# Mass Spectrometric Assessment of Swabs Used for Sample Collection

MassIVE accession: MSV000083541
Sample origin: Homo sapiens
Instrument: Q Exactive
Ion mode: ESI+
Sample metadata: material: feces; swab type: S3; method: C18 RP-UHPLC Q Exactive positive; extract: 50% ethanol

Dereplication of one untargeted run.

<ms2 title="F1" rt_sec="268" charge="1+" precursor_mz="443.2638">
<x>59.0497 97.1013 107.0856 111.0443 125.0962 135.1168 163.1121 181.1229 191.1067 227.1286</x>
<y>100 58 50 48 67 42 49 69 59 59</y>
<ann>"C3H7O+" "C7H13+" "C8H11+" "C6H7O2+" "C8H13O+" "C10H15+" "C11H15O+" "C11H17O2+" "C12H15O2+" "C12H19O4+"</ann>
</ms2>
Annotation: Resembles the [M+H]+ spectrum of Bonactin (CCC(O)CC1CCC(C(C)C(=O)OC(C)CC2CCC(C(C)C(=O)O)O2)O1, m/z 401.2534); the precursor differs by +C2H2O. So [M+H]+ of C23H38O8. The link is tentative.

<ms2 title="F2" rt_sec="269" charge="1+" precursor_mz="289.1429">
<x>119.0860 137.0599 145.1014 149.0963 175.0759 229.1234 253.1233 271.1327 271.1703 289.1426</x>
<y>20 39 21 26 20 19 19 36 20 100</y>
<ann>"C9H11+" "C8H9O2+" "C11H13+" "C10H13O+" "C11H11O2+" "C15H17O2+ (loss of C2H4O2)" "C17H17O2+ (loss of 2 H2O)" "C17H19O3+ (loss of H2O)" "" "precursor"</ann>
</ms2>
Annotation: Ion formula probably C17H21O4+.

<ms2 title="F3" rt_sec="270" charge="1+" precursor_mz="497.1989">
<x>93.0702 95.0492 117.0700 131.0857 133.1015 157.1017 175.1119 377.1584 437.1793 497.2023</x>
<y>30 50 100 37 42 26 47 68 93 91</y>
<ann>"C7H9+" "C6H7O+" "C9H9+" "C10H11+" "C10H13+" "C12H13+" "C12H15O+" "" "C20H30NaO9+ (loss of C2H4O2)" "precursor"</ann>
</ms2>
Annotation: Likely formula C22H34O11 ([M+Na]+, ion C22H34NaO11+).

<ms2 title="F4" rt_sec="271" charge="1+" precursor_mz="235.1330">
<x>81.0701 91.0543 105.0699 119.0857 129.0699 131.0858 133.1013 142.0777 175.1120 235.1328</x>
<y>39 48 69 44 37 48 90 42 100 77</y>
<ann>"C6H9+" "C7H7+" "C8H9+" "C9H11+" "C10H9+" "C10H11+" "C10H13+" "C11H10+•" "C12H15O+ (loss of C2H4O2)" "precursor"</ann>
</ms2>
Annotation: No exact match. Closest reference: 1-Oxo-ibuprofen, CC(C)C(=O)c1ccc(C(C)C(=O)O)cc1 ([M+H]+ 221.1172), shifted by +14.0157 (+CH2). So [M+H]+ of C14H18O3. The formula is firmer than the structure.

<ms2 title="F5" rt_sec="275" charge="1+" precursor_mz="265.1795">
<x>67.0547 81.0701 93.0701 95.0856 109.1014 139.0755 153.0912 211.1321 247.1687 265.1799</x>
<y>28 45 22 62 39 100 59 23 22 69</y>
<ann>"C5H7+" "C6H9+" "C7H9+" "C7H11+" "C8H13+" "C8H11O2+" "C9H13O2+" "C12H19O3+ (loss of C4H6)" "C16H23O2+ (loss of H2O)" "precursor"</ann>
</ms2>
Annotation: Ion formula C16H25O3+; adduct and structure open.
